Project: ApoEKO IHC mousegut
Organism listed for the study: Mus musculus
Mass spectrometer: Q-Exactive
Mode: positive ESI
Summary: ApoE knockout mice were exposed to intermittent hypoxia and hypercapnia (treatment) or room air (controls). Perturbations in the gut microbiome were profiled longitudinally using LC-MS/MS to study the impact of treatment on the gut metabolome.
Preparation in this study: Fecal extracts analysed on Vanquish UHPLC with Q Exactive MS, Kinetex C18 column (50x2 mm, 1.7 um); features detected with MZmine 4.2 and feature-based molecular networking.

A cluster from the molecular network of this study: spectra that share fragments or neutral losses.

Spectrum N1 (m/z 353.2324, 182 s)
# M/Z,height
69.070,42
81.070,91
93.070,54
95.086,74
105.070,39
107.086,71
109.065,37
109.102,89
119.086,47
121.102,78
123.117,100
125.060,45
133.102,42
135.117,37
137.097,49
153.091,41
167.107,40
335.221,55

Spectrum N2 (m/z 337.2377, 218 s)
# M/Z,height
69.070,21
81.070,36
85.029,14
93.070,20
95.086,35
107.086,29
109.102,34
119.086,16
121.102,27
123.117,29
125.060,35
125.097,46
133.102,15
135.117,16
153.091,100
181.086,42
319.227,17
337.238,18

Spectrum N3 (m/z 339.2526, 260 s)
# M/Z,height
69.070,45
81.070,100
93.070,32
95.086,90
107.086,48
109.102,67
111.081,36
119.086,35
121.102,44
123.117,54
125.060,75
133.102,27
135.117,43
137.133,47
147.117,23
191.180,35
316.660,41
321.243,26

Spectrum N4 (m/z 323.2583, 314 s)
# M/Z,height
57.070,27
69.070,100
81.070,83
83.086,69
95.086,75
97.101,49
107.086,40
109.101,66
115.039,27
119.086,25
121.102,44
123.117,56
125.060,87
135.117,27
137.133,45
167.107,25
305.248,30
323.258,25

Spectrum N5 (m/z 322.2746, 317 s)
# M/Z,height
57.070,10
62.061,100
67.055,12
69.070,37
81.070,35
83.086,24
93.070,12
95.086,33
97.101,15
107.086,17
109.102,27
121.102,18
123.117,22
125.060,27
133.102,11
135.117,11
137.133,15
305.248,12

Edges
N4 = N5 +O -HN (0.984)
N3 = N4 +O (15.994)
N3 = N2 +H2 (2.015)
N1 = N2 +O (15.995)

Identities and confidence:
N5: N-acylethanolamine; NAE 18:3; C20H35NO2; [M+H]+.
N4: Composition C20H35O3+; not identified further.
N3: C20H35O4+; most likely C20H34O4 as [M+H]+. No structure assigned. Confidence 0.82.
N2: Composition C20H33O4+; not identified further.
N1: Formula only (level 4): ion C20H33O5+; adduct uncertain.
